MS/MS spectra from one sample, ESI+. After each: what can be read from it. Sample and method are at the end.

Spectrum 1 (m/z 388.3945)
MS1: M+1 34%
388.3946 100 C27H50N+ (precursor)
296.3317 19 C20H42N+ (loss of C7H8)
216.8227 2
216.7981 2
183.0591 1
133.0861 1
91.0548 22 C7H7+
89.0603 1
58.0659 8 C3H8N+
Call: [M]+ of C27H50N: N-Benzyldimethylstearyl ammonium, CCCCCCCCCCCCCCCCCC[N+](C)(C)Cc1ccccc1, or an isomer much like it. Class: Benzene and substituted derivatives. Estimated probability 0.96. Retention 4.2 min.
Candidates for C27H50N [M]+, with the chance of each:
  N-Benzyldimethylstearyl ammonium, CCCCCCCCCCCCCCCCCC[N+](C)(C)Cc1ccccc1: 0.96
  other: 0.04

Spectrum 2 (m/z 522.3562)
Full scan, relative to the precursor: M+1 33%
522.3563 17 C26H53NO7P+ (precursor)
504.3459 7 C26H51NO6P+ (loss of H2O)
184.0733 100 C5H15NO4P+
104.1074 65 C5H14NO+
86.0969 11 C5H12N+
60.0814 4 C3H10N+
Call: [M+H]+ of LPC 18:1, C26H52NO7P (rule-based lipid annotation). Retention 3.8 min.

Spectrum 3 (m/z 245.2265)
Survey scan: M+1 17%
245.2264 100 C18H29+ (precursor)
203.1794 3 C15H23+ (loss of C3H6)
189.1642 5 C14H21+ (loss of C4H8)
177.1637 2 C13H21+ (loss of C5H8)
175.1483 11 C13H19+ (loss of C5H10)
163.1481 7 C12H19+ (loss of C6H10)
161.1325 14 C12H17+ (loss of C6H12)
149.1327 6 C11H17+ (loss of C7H12)
147.1168 14 C11H15+ (loss of C7H14)
137.1323 2 C10H17+
135.1171 5 C10H15+
133.1012 17 C10H13+
123.1171 3 C9H15+
121.1014 9 C9H13+
119.0857 7 C9H11+
109.1015 4 C8H13+
107.0858 5 C8H11+
105.0703 5 C8H9+
95.0861 7 C7H11+
93.0704 4 C7H9+
91.0546 4 C7H7+
83.0860 2 C6H11+
81.0705 6 C6H9+
79.0547 2 C6H7+
71.0860 1 C5H11+
69.0705 3 C5H9+
67.0550 4 C5H7+
57.0707 3 C4H9+
Call: Ion formula C18H29+; adduct and structure open. Estimated probability 1.00. Retention 4.0 min.

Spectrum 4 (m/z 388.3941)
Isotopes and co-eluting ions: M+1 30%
388.3940 100 C27H50N+ (precursor)
296.3312 18 C20H42N+ (loss of C7H8)
291.9563 1
143.1071 2
133.0863 1
91.0547 21 C7H7+
89.0600 2
59.0097 1
58.0659 8 C3H8N+
53.0788 2
Call: [M]+ of C27H50N: N-Benzyldimethylstearyl ammonium, CCCCCCCCCCCCCCCCCC[N+](C)(C)Cc1ccccc1, or an isomer much like it. Class: Benzene and substituted derivatives. Estimated probability 0.95. Retention 3.8 min.
Candidates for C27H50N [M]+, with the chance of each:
  N-Benzyldimethylstearyl ammonium, CCCCCCCCCCCCCCCCCC[N+](C)(C)Cc1ccccc1: 0.95
  other: 0.05

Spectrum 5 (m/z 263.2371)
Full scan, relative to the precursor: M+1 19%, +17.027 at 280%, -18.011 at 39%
263.2367 100 C18H31O+ (precursor)
245.2263 23 C18H29+ (loss of H2O)
214.8571 4
189.1639 4 C14H21+ (loss of C4H10O)
175.1486 5 C13H19+ (loss of C5H12O)
163.1486 6 C12H19+
161.1324 8 C12H17+
151.1482 5 C11H19+
149.1324 8 C11H17+
147.1170 8 C11H15+
137.1324 10 C10H17+
135.1170 7 C10H15+
133.1012 8 C10H13+
123.1170 20 C9H15+
121.1015 9 C9H13+
119.0858 5 C9H11+
109.1015 32 C8H13+
107.0857 7 C8H11+
105.0703 4 C8H9+
97.1015 4 C7H13+
95.0859 41 C7H11+
93.0703 7 C7H9+
83.0860 7 C6H11+
81.0704 37 C6H9+
79.0548 4 C6H7+
69.0706 5 C5H9+
67.0548 20 C5H7+
57.0706 5 C4H9+
Call: Ion formula C18H31O+; adduct and structure open. Class: Fatty Acyls. Estimated probability 1.00. Retention 3.8 min.

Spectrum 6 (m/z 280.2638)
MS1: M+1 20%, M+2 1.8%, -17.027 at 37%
280.2636 100 C18H34NO+ (precursor)
263.2369 80 C18H31O+ (loss of NH3)
245.2265 64 C18H29+ (loss of H2O + NH3)
179.1799 12 C13H23+
175.1487 11
165.1636 10 C12H21+
163.1486 13 C12H19+
161.1325 15
151.1480 9 C11H19+
149.1326 15 C11H17+
147.1171 15 C11H15+
137.1324 11 C10H17+
135.1170 14 C10H15+
133.1011 18 C10H13+
128.1074 11 C7H14NO+
123.1172 20 C9H15+
121.1013 16 C9H13+
114.0915 13 C6H12NO+
109.1015 36 C8H13+
100.0760 12 C5H10NO+
97.1015 24 C7H13+
95.0860 47 C7H11+
83.0861 30 C6H11+
81.0704 42 C6H9+
69.0705 27 C5H9+
67.0549 17 C5H7+
57.0706 12 C4H9+
55.0548 10 C4H7+
Call: Ion formula C18H34NO+; adduct and structure open. Estimated probability 1.00. Retention 4.1 min.

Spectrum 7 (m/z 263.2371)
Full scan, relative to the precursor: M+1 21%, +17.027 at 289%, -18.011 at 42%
263.2365 100 C18H31O+ (precursor)
245.2264 26 C18H29+ (loss of H2O)
175.1485 6 C13H19+ (loss of C5H12O)
165.1633 4
163.1481 7 C12H19+
161.1326 7 C12H17+
151.1481 5 C11H19+
149.1326 7 C11H17+
147.1165 8 C11H15+
137.1324 7 C10H17+
135.1168 7 C10H15+
133.1013 10 C10H13+
123.1168 16 C9H15+
121.1014 11 C9H13+
119.0854 5 C9H11+
109.1015 27 C8H13+
107.0859 7 C8H11+
99.0805 4 C6H11O+
95.0860 37 C7H11+
93.0704 9 C7H9+
91.0545 4 C7H7+
83.0861 7 C6H11+
81.0704 31 C6H9+
79.0546 4 C6H7+
71.0860 3 C5H11+
69.0704 6 C5H9+
67.0549 20 C5H7+
57.0705 5 C4H9+
Call: Ion formula C18H31O+; adduct and structure open. Class: Fatty Acyls. Estimated probability 1.00. Retention 4.2 min.

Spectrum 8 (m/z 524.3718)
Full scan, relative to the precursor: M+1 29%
184.0736 100 C5H15NO4P+
86.0972 6 C5H12N+
Call: lysophosphatidylcholine; LPC 18:0; C26H54NO7P; [M+H]+. Retention 4.2 min.

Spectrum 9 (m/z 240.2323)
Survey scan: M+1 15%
240.2321 100 C15H30NO+ (precursor)
214.9272 2
183.1746 2 C12H23O+ (loss of C3H7N)
109.1014 1 C8H13+
95.0858 1 C7H11+
85.1018 1 C6H13+
83.0859 1 C6H11+
71.0861 1 C5H11+
58.0658 1 C3H8N+
57.0705 1 C4H9+
Call: Ion formula C15H30NO+; adduct and structure open. Estimated probability 1.00. Retention 4.0 min.
Candidates, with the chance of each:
  Lauric isopropanolamide, CCCCCCCCCCCC(=O)NCC(C)O as [M+H-H2O]+: 0.15
  N-cyclopropyldodecanamide, CCCCCCCCCCCC(=O)NC1CC1 as [M+H]+: 0.04
  N-(3-hydroxypropyl)dodecanamide, CCCCCCCCCCCC(=O)NCCCO as [M+H-H2O]+: 0.04
  other: 0.77

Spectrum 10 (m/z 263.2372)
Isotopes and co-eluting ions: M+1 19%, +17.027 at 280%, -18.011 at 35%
263.2368 100 C18H31O+ (precursor)
245.2263 24 C18H29+ (loss of H2O)
189.1636 4 C14H21+ (loss of C4H10O)
175.1479 5 C13H19+ (loss of C5H12O)
165.1637 4 C12H21+ (loss of C6H10O)
163.1481 7 C12H19+
161.1326 9 C12H17+
151.1483 6 C11H19+
149.1324 7 C11H17+
147.1169 7 C11H15+
137.1326 11 C10H17+
135.1166 8 C10H15+
133.1014 9 C10H13+
123.1170 19 C9H15+
121.1013 10 C9H13+
119.0856 6 C9H11+
109.1015 33 C8H13+
107.0860 7 C8H11+
99.0811 4 C6H11O+
95.0860 45 C7H11+
93.0704 8 C7H9+
83.0861 7 C6H11+
81.0704 37 C6H9+
79.0548 5 C6H7+
71.0862 4 C5H11+
69.0705 6 C5H9+
67.0548 21 C5H7+
57.0706 5 C4H9+
Call: Ion formula C18H31O+; adduct and structure open. Class: Fatty Acyls. Estimated probability 1.00. Retention 4.0 min.

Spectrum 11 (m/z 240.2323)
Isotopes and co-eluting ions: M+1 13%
240.2325 100 C15H30NO+ (precursor)
214.9315 2
183.1746 3 C12H23O+ (loss of C3H7N)
109.1015 1 C8H13+
95.0861 1 C7H11+
85.1018 1 C6H13+
83.0861 1 C6H11+
71.0860 1 C5H11+
58.0658 1 C3H8N+
57.0707 1 C4H9+
Call: Ion formula C15H30NO+; adduct and structure open. Estimated probability 1.00. Retention 4.2 min.
Candidates, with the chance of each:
  Lauric isopropanolamide, CCCCCCCCCCCC(=O)NCC(C)O as [M+H-H2O]+: 0.15
  N-cyclopropyldodecanamide, CCCCCCCCCCCC(=O)NC1CC1 as [M+H]+: 0.04
  N-(3-hydroxypropyl)dodecanamide, CCCCCCCCCCCC(=O)NCCCO as [M+H-H2O]+: 0.04
  other: 0.77

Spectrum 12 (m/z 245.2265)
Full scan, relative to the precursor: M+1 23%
245.2263 100 C18H29+ (precursor)
217.1959 2 C16H25+ (loss of C2H4)
203.1795 3 C15H23+ (loss of C3H6)
189.1638 6 C14H21+ (loss of C4H8)
177.1637 2 C13H21+ (loss of C5H8)
175.1482 10 C13H19+ (loss of C5H10)
163.1480 8 C12H19+ (loss of C6H10)
161.1325 16 C12H17+ (loss of C6H12)
149.1326 6 C11H17+ (loss of C7H12)
147.1168 14 C11H15+ (loss of C7H14)
137.1325 3 C10H17+
135.1169 5 C10H15+
133.1012 14 C10H13+
123.1170 3 C9H15+
121.1013 8 C9H13+
119.0858 8 C9H11+
109.1015 4 C8H13+
107.0859 5 C8H11+
105.0702 5 C8H9+
95.0860 7 C7H11+
93.0703 5 C7H9+
91.0546 4 C7H7+
83.0861 2 C6H11+
81.0704 7 C6H9+
79.0547 2 C6H7+
69.0705 3 C5H9+
67.0548 4 C5H7+
57.0705 3 C4H9+
Call: Ion formula C18H29+; adduct and structure open. May be an in-source fragment. Estimated probability 1.00. Retention 3.8 min.

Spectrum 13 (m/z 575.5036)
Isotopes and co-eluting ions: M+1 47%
575.5081 100 C37H67O4+ (precursor)
530.6688 7
263.2366 12
245.2263 6 C18H29+
239.2377 14 C16H31O+
215.1590 33
215.1337 12
191.8395 7
147.1170 8 C11H15+
137.1331 11 C10H17+
133.1014 8 C10H13+
123.1173 23 C9H15+
121.1018 17 C9H13+
119.0857 7 C9H11+
109.1016 39 C8H13+
107.0863 13 C8H11+
97.1017 17 C7H13+
95.0861 75 C7H11+
93.0705 13 C7H9+
85.1017 28 C6H13+
83.0861 35 C6H11+
81.0706 76 C6H9+
79.0547 10 C6H7+
71.0862 46 C5H11+
69.0704 29 C5H9+
67.0550 42 C5H7+
57.0707 51 C4H9+
55.0551 15 C4H7+
Call: C37H67O4+; most likely C37H68O5 as [M+H-H2O]+. No structure assigned. Class: Glycerolipids. Estimated probability 0.93. Retention 4.2 min.

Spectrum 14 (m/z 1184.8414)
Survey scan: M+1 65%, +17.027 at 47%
1184.8311 22 C62H110N11O11+ (precursor)
675.4764 42
548.3780 22
449.3123 28
435.2924 16
425.3141 65
397.2801 24
323.2333 32 C18H31N2O3+
322.2119 60 C13H24N9O+
298.2127 60 C15H28N3O3+
270.1815 18 C13H24N3O3+
251.1745 60 C10H19N8+
224.1644 100 C13H22NO2+
223.1803 38
215.7581 75
210.1486 25
199.1437 65
194.1180 21 C11H16NO2+
171.1489 29 C9H19N2O+
166.1228 17 C10H16NO+
156.1018 51 C8H14NO2+
142.0858 30 C7H12NO2+
128.1071 36 C7H14NO+
114.0914 23 C6H12NO+
100.1186 12
100.1126 66 C6H14N+
89.0601 23
86.0968 19 C5H12N+
Call: Ion formula C62H110N11O11+; adduct and structure open. Estimated probability 0.92. Retention 4.1 min.

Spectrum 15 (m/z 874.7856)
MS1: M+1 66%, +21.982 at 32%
601.5227 100 C39H69O4+
577.5226 86 C37H69O4+
575.5036 92 C37H67O4+
265.2520 17
203.0482 15
184.0741 31
123.1170 23 C9H15+
121.1017 25 C9H13+
111.1177 16 C8H15+
109.1012 32 C8H13+
97.1018 17 C7H13+
95.0859 44 C7H11+
83.0861 30 C6H11+
81.0705 42 C6H9+
71.0861 20 C5H11+
69.0705 31 C5H9+
67.0549 48 C5H7+
60.9797 33
Call: Level 3: TG 52:3 | C55H100O6 | [M+NH4]+. Retention 4.0 min.

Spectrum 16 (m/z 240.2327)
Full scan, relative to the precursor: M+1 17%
240.2321 100 C15H30NO+ (precursor)
183.1743 3 C12H23O+ (loss of C3H7N)
109.1016 1 C8H13+
95.0859 1 C7H11+
85.1016 1 C6H13+
71.0860 1 C5H11+
58.0658 1 C3H8N+
57.0704 1 C4H9+
Call: Ion formula C15H30NO+; adduct and structure open. Estimated probability 1.00. Retention 3.8 min.

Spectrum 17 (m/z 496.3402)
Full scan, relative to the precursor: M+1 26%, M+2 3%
496.3391 18 C24H51NO7P+ (precursor)
478.3295 9 C24H49NO6P+ (loss of H2O)
184.0733 100 C5H15NO4P+
104.1074 69 C5H14NO+
86.0971 9 C5H12N+
Call: lysophosphatidylcholine; LPC 16:0; C24H50NO7P; [M+H]+. Retention 3.9 min.

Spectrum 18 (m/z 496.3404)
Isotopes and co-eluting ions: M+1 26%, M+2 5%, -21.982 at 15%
496.3387 20 C24H51NO7P+ (precursor)
478.3295 8 C24H49NO6P+ (loss of H2O)
214.8822 11
184.0733 100 C5H15NO4P+
104.1073 74 C5H14NO+
89.0601 7
86.0971 8 C5H12N+
Call: LPC 16:0, C24H50NO7P, [M+H]+; lysophosphatidylcholine by its class-specific fragments. Retention 4.1 min.

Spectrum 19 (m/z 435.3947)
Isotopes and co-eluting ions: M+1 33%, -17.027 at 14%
214.8786 23
171.1494 81 C9H19N2O+
157.1337 6 C8H17N2O+
154.1229 100 C9H16NO+
140.1071 5 C8H14NO+
109.1020 5 C8H13+
60.9482 5
Call: Ion formula C27H51N2O2+; adduct and structure open. Estimated probability 1.00. Retention 4.2 min.

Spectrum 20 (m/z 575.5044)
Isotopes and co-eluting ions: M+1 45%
575.5076 100 C37H67O4+ (precursor)
263.2373 10 C18H31O+
239.2380 13 C16H31O+
175.1487 8 C13H19+
163.1484 7 C12H19+
149.1328 9 C11H17+
147.1172 7 C11H15+
137.1322 10 C10H17+
135.1172 11 C10H15+
133.1011 9 C10H13+
123.1171 34 C9H15+
121.1016 19 C9H13+
109.1014 38 C8H13+
107.0860 13 C8H11+
105.0704 7 C8H9+
97.1016 13 C7H13+
95.0859 88 C7H11+
93.0703 13 C7H9+
91.0554 7 C7H7+
85.1016 27 C6H13+
83.0860 36 C6H11+
81.0705 82 C6H9+
79.0549 13 C6H7+
71.0862 42 C5H11+
69.0706 25 C5H9+
67.0548 57 C5H7+
57.0705 43 C4H9+
55.0551 14 C4H7+
Call: Ion formula C37H67O4+; adduct and structure open. Class: Glycerolipids. Estimated probability 1.00. Retention 3.8 min.

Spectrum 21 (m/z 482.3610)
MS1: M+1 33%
482.3591 26 C24H53NO6P+ (precursor)
184.0734 16 C5H15NO4P+
133.0854 4
104.1073 100 C5H14NO+
89.0602 6
86.0968 7 C5H12N+
Call: [M+H]+ of LPC O-16:0, C24H52NO6P; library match, given at the level the spectrum supports. The isomer PC O-16:0 fits about as well. Belongs to ether lysophosphatidylcholine. Retention 3.8 min.

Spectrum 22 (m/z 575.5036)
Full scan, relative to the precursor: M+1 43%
575.5090 100 C37H67O4+ (precursor)
302.2074 12
263.2372 11 C18H31O+
239.2380 12 C16H31O+
161.1325 10 C12H17+
151.1480 10 C11H19+
149.1328 9 C11H17+
137.1327 9 C10H17+
135.1170 11 C10H15+
133.1021 12 C10H13+
123.1172 28 C9H15+
121.1017 15 C9H13+
109.1017 50 C8H13+
107.0861 11 C8H11+
97.1017 21 C7H13+
97.0659 10 C6H9O+
95.0860 79 C7H11+
93.0704 18 C7H9+
85.1016 30 C6H13+
83.0862 34 C6H11+
81.0704 78 C6H9+
79.0549 10 C6H7+
71.0862 56 C5H11+
69.0706 24 C5H9+
67.0549 50 C5H7+
60.9822 11
57.0706 52 C4H9+
55.0550 9 C4H7+
Call: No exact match. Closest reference: DG 34:1 ([M+H-H2O]+ 577.5190), shifted by -2.0157 (-H2). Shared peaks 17, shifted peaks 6. Ion formula C37H67O4+. Treat the relationship as a lead only. Retention 4.0 min.

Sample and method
Organism or sample type: Mus musculus
Acquired on: Thermo Q Exactive HF-X Orbitrap
Genotype: wild type
Material: liver
Extract: water/methanol/MTBE liquid-liquid partition
Method: reversed phase C18 lipidomics, positive/negative switching
Strain: C57BL/6J
Sample metadata: experimental factor(s): p53 +/+
Dataset: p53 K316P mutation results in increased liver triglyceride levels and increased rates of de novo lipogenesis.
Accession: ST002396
